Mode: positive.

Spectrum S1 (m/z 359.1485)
77.907/4, 99.072/3, 105.037/10, 121.009/5, 121.027/13 = C7H5O2+, 149.059/4, 163.043/9, 163.075/100 = C10H11O2+, 164.083/10, 179.070/94 = C10H11O3+, 180.073/18, 181.071/6 = C6H13O6+, 305.245/4, 325.212/5, 340.300/3, 343.219/3
Result: Likely formula C20H22O6 ([M+H]+, ion C20H23O6+). Eluted at 5.2 min.

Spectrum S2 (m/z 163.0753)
105.033/77 = C7H5O+ (loss of C3H6O), 106.039/18, 163.075/100 = C10H11O2+ (precursor)
Result: Ion formula C10H11O2+; adduct and structure open. Eluted at 6.9 min.
Candidates, with the chance of each: Allyl benzoate, C=CCOC(=O)c1ccccc1 as [M+H]+ (0.38); Benzoylacetone, CC(=O)CC(=O)c1ccccc1 as [M+H]+ (0.11); 3-hydroxypropyl benzoate, O=C(OCCCO)c1ccccc1 as [M+H-H2O]+ (0.06); not listed (0.45)

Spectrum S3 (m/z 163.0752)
105.032/40 = C7H5O+ (loss of C3H6O), 106.036/10, 135.035/6, 139.970/7, 163.076/100 = C10H11O2+ (precursor)
Result: Ion formula C10H11O2+; adduct and structure open. May be an in-source fragment. Eluted at 4.7 min.

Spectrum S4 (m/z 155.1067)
93.069/16 = C7H9+ (loss of C2H6O2), 95.051/17 = C6H7O+ (loss of C3H8O), 95.087/12 = C7H11+ (loss of C2H4O2), 99.015/10, 102.941/9, 109.099/100 = C8H13+ (loss of CH2O2), 110.103/16, 137.076/9, 137.096/21 = C9H13O+ (loss of H2O), 138.101/16, 150.818/3, 155.107/50 = C9H15O2+ (precursor)
Result: Likely formula C9H14O2 ([M+H]+, ion C9H15O2+). Eluted at 4.3 min.
Candidates for C9H14O2 [M+H]+, with the chance of each: 2-nonen-4-olide, CCCCCC1C=CC(=O)O1 (0.43); 2-butan-2-yl-2,3-dihydropyran-6-one, CCC(C)C1CC=CC(=O)O1 (0.05); 2-butyl-3-methyl-2H-furan-5-one, CCCCC1OC(=O)C=C1C (0.03); not listed (0.49)

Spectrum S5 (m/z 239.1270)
105.010/3, 105.034/24 = C7H5O+, 163.075/100 = C10H11O2+ (loss of C3H8O2), 164.078/13
Result: Likely formula C13H18O4 ([M+H]+, ion C13H19O4+). Likely class: Benzene and substituted derivatives. Eluted at 3.9 min.
Candidates for C13H18O4 [M+H]+, with the chance of each: 1-(2-hydroxypropoxy)propan-2-yl benzoate, CC(O)COCC(C)OC(=O)c1ccccc1 (0.30); 3-(3-hydroxypropoxy)propyl benzoate, O=C(OCCCOCCCO)c1ccccc1 (0.12); 2-(2-hydroxypropoxy)propyl benzoate, CC(O)COC(C)COC(=O)c1ccccc1 (0.06); 1-(1-hydroxypropan-2-yloxy)propan-2-yl benzoate, CC(CO)OCC(C)OC(=O)c1ccccc1 (0.06); 2-(1-hydroxypropan-2-yloxy)propyl benzoate, CC(CO)OC(C)COC(=O)c1ccccc1 (0.03); not listed (0.43)

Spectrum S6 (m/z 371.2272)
89.061/15 = C4H9O2+, 131.070/3 = C6H11O3+, 133.086/38 = C6H13O3+, 134.090/4, 135.085/1, 136.068/2, 175.107/2, 176.926/2, 177.067/3, 177.114/46 = C8H17O4+, 178.116/4, 179.122/2, 195.121/3 = C8H19O5+, 221.092/2, 221.140/11 = C10H21O5+, 222.135/2, 239.110/2 = C9H19O7+, 239.130/2 = C13H19O4+, 239.151/2 = C10H23O6+, 265.160/2, 267.011/2, 267.034/1, 283.170/8, 285.176/2, 309.187/3, 320.145/2, 327.199/5 = C14H31O8+ (loss of C2H4O), 328.219/2, 353.218/4 = C16H33O8+ (loss of H2O), 369.197/2, 371.225/100 = C16H35O9+ (precursor)
Result: Ion formula C16H35O9+; adduct and structure open. Eluted at 2.5 min.

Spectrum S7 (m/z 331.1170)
121.028/14 = C7H5O2+, 149.059/52 = C9H9O2+, 150.065/4, 165.054/100 = C9H9O3+, 166.059/11
Result: Likely formula C18H18O6 ([M+H]+, ion C18H19O6+). Eluted at 4.6 min.
Candidates for C18H18O6 [M+H]+, with the chance of each: O=C(OCCOCCOC(=O)c1ccc(O)cc1)c1ccccc1 (in silico) (0.15); O=C(OCCOCCOC(=O)c1ccccc1O)c1ccccc1 (in silico) (0.03); not listed (0.82)

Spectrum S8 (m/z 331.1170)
105.034/18 = C7H5O+, 121.029/26 = C7H5O2+, 149.060/83 = C9H9O2+, 150.064/11, 165.054/100 = C9H9O3+, 166.057/11
Result: Likely formula C18H18O6 ([M+H]+, ion C18H19O6+). Likely class: Benzene and substituted derivatives. Eluted at 5.6 min.
Candidates for C18H18O6 [M+H]+, with the chance of each: O=C(OCCOCCOC(=O)c1ccc(O)cc1)c1ccccc1 (in silico) (0.15); O=C(OCCOCCOC(=O)c1ccccc1O)c1ccccc1 (in silico) (0.03); not listed (0.82)

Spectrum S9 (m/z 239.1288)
98.991/4, 105.035/21 = C7H5O+, 106.035/3, 117.092/19 = C6H13O2+, 163.076/100 = C10H11O2+ (loss of C3H8O2), 164.083/8, 179.110/5, 212.169/5
Result: Likely formula C13H18O4 ([M+H]+, ion C13H19O4+). Eluted at 5.2 min.
Candidates for C13H18O4 [M+H]+, with the chance of each: 1-(2-hydroxypropoxy)propan-2-yl benzoate, CC(O)COCC(C)OC(=O)c1ccccc1 (0.30); 3-(3-hydroxypropoxy)propyl benzoate, O=C(OCCCOCCCO)c1ccccc1 (0.12); 2-(2-hydroxypropoxy)propyl benzoate, CC(O)COC(C)COC(=O)c1ccccc1 (0.06); 1-(1-hydroxypropan-2-yloxy)propan-2-yl benzoate, CC(CO)OCC(C)OC(=O)c1ccccc1 (0.06); 2-(1-hydroxypropan-2-yloxy)propyl benzoate, CC(CO)OC(C)COC(=O)c1ccccc1 (0.03); not listed (0.43)

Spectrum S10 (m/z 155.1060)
86.061/16, 95.087/17 = C7H11+ (loss of C2H4O2), 96.083/18, 109.101/100 = C8H13+ (loss of CH2O2), 110.102/18, 138.092/17, 155.108/31 = C9H15O2+ (precursor)
Result: Ion formula C9H15O2+; adduct and structure open. Eluted at 4.4 min.
Candidates for C9H14O2 [M+H]+, with the chance of each: 4,4-dimethyl-6-oxabicyclo[3.2.1]octan-7-one, CC1(C)CCC2CC1OC2=O (0.11); Boschnialactone, CC1CCC2CC(=O)OCC12 (0.05); CC1=C(O)C(=O)CC(C)(C)C1 (0.04); not listed (0.80)

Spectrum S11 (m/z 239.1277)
83.085/9 = C6H11+, 95.061/8, 105.032/56 = C7H5O+, 163.074/100 = C10H11O2+ (loss of C3H8O2), 164.074/10, 164.089/13, 177.127/9 = C12H17O+ (loss of CH2O3)
Result: Likely formula C13H18O4 ([M+H]+, ion C13H19O4+). Likely class: Benzene and substituted derivatives. Eluted at 4.0 min.
Candidates for C13H18O4 [M+H]+, with the chance of each: 1-(2-hydroxypropoxy)propan-2-yl benzoate, CC(O)COCC(C)OC(=O)c1ccccc1 (0.30); 3-(3-hydroxypropoxy)propyl benzoate, O=C(OCCCOCCCO)c1ccccc1 (0.12); 2-(2-hydroxypropoxy)propyl benzoate, CC(O)COC(C)COC(=O)c1ccccc1 (0.06); 1-(1-hydroxypropan-2-yloxy)propan-2-yl benzoate, CC(CO)OCC(C)OC(=O)c1ccccc1 (0.06); 2-(1-hydroxypropan-2-yloxy)propyl benzoate, CC(CO)OC(C)COC(=O)c1ccccc1 (0.03); not listed (0.43)

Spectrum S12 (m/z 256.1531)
105.017/5 = C3H5O4+, 105.035/27 = C7H5O+, 117.089/14, 119.076/3, 138.967/3, 163.076/100 = C10H11O2+ (loss of C3H11NO2), 191.048/3, 197.009/8, 215.025/4, 239.126/55 = C13H19O4+ (loss of NH3), 240.123/8 = C12H18NO4+ (loss of CH4)
Result: Likely formula C13H18O4 ([M+NH4]+, ion C13H22NO4+). Eluted at 4.1 min.
Candidates for C13H18O4 [M+NH4]+, with the chance of each: 1-(2-hydroxypropoxy)propan-2-yl benzoate, CC(O)COCC(C)OC(=O)c1ccccc1 (0.28); 1-(1-hydroxypropan-2-yloxy)propan-2-yl benzoate, CC(CO)OCC(C)OC(=O)c1ccccc1 (0.09); 2-(2-hydroxypropoxy)propyl benzoate, CC(O)COC(C)COC(=O)c1ccccc1 (0.07); 2-(1-hydroxypropan-2-yloxy)propyl benzoate, CC(CO)OC(C)COC(=O)c1ccccc1 (0.03); not listed (0.53)

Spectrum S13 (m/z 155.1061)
85.031/7, 93.072/33, 95.048/10 = C6H7O+ (loss of C3H8O), 95.087/98 = C7H11+ (loss of C2H4O2), 96.093/9, 97.018/8, 99.038/10, 99.081/22 = C6H11O+ (loss of C3H4O), 101.061/18 = C5H9O2+ (loss of C4H6), 109.041/9, 109.063/10 = C7H9O+ (loss of C2H6O), 109.102/36 = C8H13+ (loss of CH2O2), 112.081/7, 113.059/9 = C6H9O2+ (loss of C3H6), 119.082/18, 127.112/15 = C8H15O+ (loss of CO), 137.071/9, 137.099/34, 155.108/100 = C9H15O2+ (precursor)
Result: Likely formula C9H14O2 ([M+H]+, ion C9H15O2+). Likely class: Lactones. Eluted at 3.7 min.
Candidates for C9H14O2 [M+H]+, with the chance of each: Octahydrocoumarin, trans-(-)-, O=C1CCC2CCCCC2O1 (0.33); 5-pent-1-enyloxolan-2-one, CCCC=CC1CCC(=O)O1 (0.18); 5-(3-methylbut-1-enyl)oxolan-2-one, CC(C)C=CC1CCC(=O)O1 (0.05); 5-(2,2-dimethylcyclopropyl)oxolan-2-one, CC1(C)CC1C1CCC(=O)O1 (0.03); not listed (0.41)

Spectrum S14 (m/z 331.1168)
105.032/4, 113.060/3, 121.027/15 = C7H5O2+, 122.037/3, 149.010/3, 149.059/63 = C9H9O2+, 150.067/10, 160.065/4, 165.004/3, 165.053/100 = C9H9O3+, 166.062/5, 171.093/4, 188.098/5, 189.118/13, 237.179/3, 253.027/3, 295.224/6, 303.073/3, 322.286/3
Result: Likely formula C18H18O6 ([M+H]+, ion C18H19O6+). Likely class: Benzene and substituted derivatives. Eluted at 4.7 min.
Candidates for C18H18O6 [M+H]+, with the chance of each: O=C(OCCOCCOC(=O)c1ccc(O)cc1)c1ccccc1 (in silico) (0.09); O=C(OCCOCCOC(=O)c1ccccc1O)c1ccccc1 (in silico) (0.05); not listed (0.86)

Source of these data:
Source: Homo sapiens
Acquired on: maXis
Preparation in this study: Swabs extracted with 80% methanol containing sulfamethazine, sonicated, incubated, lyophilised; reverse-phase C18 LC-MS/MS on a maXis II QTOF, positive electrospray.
Sample metadata: treatment: decomposition of donor body outdoors; material: skin swab; clinical group: deceased; extract: 80% methanol; method: reverse phase C18, positive ESI, maXis II
Project: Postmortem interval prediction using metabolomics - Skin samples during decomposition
